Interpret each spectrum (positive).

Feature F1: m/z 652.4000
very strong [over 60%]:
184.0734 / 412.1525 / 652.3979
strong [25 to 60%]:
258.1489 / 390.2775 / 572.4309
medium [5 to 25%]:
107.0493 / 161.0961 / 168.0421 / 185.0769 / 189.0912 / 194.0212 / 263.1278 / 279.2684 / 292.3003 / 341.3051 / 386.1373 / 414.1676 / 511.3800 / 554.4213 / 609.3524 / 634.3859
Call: The ion is best explained as C35H59NO8P+. Observed at 25.8 min.
Peak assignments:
  652.3979 = C35H59NO8P+ precursor
  634.3859 = C35H57NO7P+ (loss of H2O)
  609.3524 = C33H54O8P+ (loss of C2H5N)
  572.4309 = C35H58NO5+ (loss of HPO3)
  554.4213 = C35H56NO4+ (loss of H3PO4)
  511.3800 = C33H51O4+
  414.1676 = C19H29NO7P+
  412.1525 = C19H27NO7P+
  390.2775 = C20H41NO4P+
  386.1373 = C17H25NO7P+
  341.3051 = C21H41O3+
  292.3003 = C20H38N+
  279.2684 = C19H35O+
  263.1278 = C15H19O4+
  194.0212 = C5H9NO5P+
  189.0912 = C12H13O2+
  184.0734 = C5H15NO4P+
  168.0421 = C4H11NO4P+
  161.0961 = C11H13O+
  107.0493 = C7H7O+

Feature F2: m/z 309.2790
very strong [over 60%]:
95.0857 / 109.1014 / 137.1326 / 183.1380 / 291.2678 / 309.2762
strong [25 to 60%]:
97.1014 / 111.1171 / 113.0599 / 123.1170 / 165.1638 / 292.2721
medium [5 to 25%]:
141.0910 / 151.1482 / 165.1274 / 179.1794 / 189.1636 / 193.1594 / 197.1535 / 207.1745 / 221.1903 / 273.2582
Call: The ion is C20H37O2+. Observed at 25.9 min.
Peak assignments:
  309.2762 = C20H37O2+ precursor
  291.2678 = C20H35O+ (loss of H2O)
  273.2582 = C20H33+ (loss of 2 H2O)
  221.1903 = C15H25O+ (loss of C5H12O)
  207.1745 = C14H23O+
  197.1535 = C12H21O2+
  193.1594 = C13H21O+
  183.1380 = C11H19O2+
  179.1794 = C13H23+
  165.1638 = C12H21+
  165.1274 = C11H17O+
  151.1482 = C11H19+
  141.0910 = C8H13O2+
  137.1326 = C10H17+
  123.1170 = C9H15+
  113.0599 = C6H9O2+
  111.1171 = C8H15+
  109.1014 = C8H13+
  97.1014 = C7H13+
  95.0857 = C7H11+

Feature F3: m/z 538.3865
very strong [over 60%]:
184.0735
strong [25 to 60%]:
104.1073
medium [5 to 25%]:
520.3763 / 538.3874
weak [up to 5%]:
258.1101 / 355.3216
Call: Lipid: LPC 19:0 (C27H56NO7P, [M+H]+). Observed at 26.1 min.
Peak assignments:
  538.3874 = C27H57NO7P+ precursor
  520.3763 = C27H55NO6P+ (loss of H2O)
  184.0735 = C5H15NO4P+
  104.1073 = C5H14NO+

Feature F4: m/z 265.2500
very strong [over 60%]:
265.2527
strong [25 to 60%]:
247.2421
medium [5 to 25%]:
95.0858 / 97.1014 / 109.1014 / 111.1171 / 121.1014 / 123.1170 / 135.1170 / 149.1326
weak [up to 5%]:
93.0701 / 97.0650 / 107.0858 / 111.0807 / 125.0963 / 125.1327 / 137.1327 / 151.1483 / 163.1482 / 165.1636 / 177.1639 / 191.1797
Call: The ion is C18H33O+. Class: Fatty Acyls. Observed at 26.2 min.
Peak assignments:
  265.2527 = C18H33O+ precursor
  247.2421 = C18H31+ (loss of H2O)
  191.1797 = C14H23+ (loss of C4H10O)
  177.1639 = C13H21+ (loss of C5H12O)
  165.1636 = C12H21+
  163.1482 = C12H19+
  151.1483 = C11H19+
  149.1326 = C11H17+
  137.1327 = C10H17+
  135.1170 = C10H15+
  125.1327 = C9H17+
  125.0963 = C8H13O+
  123.1170 = C9H15+
  121.1014 = C9H13+
  111.1171 = C8H15+
  111.0807 = C7H11O+
  109.1014 = C8H13+
  107.0858 = C8H11+
  97.1014 = C7H13+
  97.0650 = C6H9O+
  95.0858 = C7H11+
  93.0701 = C7H9+

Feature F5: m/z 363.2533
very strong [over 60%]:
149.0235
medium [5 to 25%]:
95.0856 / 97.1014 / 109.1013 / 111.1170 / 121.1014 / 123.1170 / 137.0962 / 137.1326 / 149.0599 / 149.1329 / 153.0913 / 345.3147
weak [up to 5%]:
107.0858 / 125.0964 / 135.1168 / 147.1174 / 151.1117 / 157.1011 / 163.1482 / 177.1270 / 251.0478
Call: Likely formula C22H34O4 ([M+H]+, ion C22H35O4+). Observed at 26.2 min.
Peak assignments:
  177.1270 = C12H17O+
  157.1011 = C12H13+
  153.0913 = C9H13O2+
  149.1329 = C11H17+
  149.0599 = C9H9O2+
  149.0235 = C8H5O3+
  147.1174 = C11H15+
  137.1326 = C10H17+
  137.0962 = C9H13O+
  135.1168 = C10H15+
  125.0964 = C8H13O+
  123.1170 = C9H15+
  121.1014 = C9H13+
  111.1170 = C8H15+
  109.1013 = C8H13+
  107.0858 = C8H11+
  97.1014 = C7H13+
  95.0856 = C7H11+

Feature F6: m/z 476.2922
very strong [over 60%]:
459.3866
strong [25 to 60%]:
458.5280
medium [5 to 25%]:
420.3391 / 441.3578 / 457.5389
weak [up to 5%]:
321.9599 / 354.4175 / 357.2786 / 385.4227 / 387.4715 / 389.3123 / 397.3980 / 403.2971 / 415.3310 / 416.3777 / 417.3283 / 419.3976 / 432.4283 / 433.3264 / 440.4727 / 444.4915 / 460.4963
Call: No confident match or formula. Observed at 26.6 min.

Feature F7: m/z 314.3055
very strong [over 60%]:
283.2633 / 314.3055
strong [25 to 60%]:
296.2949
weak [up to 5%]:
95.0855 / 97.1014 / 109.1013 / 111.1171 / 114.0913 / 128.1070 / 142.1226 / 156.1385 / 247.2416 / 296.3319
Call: Likely formula C19H39NO2 ([M+H]+, ion C19H40NO2+). Observed at 27.0 min.
Peak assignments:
  314.3055 = C19H40NO2+ precursor
  296.2949 = C19H38NO+ (loss of H2O)
  283.2633 = C18H35O2+ (loss of CH5N)
  142.1226 = C8H16NO+
  128.1070 = C7H14NO+
  97.1014 = C7H13+

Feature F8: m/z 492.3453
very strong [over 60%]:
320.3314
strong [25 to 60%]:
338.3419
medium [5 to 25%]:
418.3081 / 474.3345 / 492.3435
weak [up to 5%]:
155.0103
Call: [M+H]+ of LPE O-20:2, C25H50NO6P. Observed at 27.0 min.
Peak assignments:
  492.3435 = C25H51NO6P+ precursor
  474.3345 = C25H49NO5P+ (loss of H2O)
  418.3081 = C22H45NO4P+ (loss of C3H6O2)
  338.3419 = C22H44NO+
  320.3314 = C22H42N+
  155.0103 = C3H8O5P+

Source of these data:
Source: Mus musculus; MERS coronavirus
Acquired on: LTQ Orbitrap Velos
Time: day 2
Dose: 5x10^4 pfu
Material: lung
Treatment: icMERS-CoV MA1 infection, 5x10^4 pfu
Strain: C57BL/6J-hDPP4
Method: lipidomics LC-MS/MS positive mode, LTQ Orbitrap Velos, HSS T3
Project: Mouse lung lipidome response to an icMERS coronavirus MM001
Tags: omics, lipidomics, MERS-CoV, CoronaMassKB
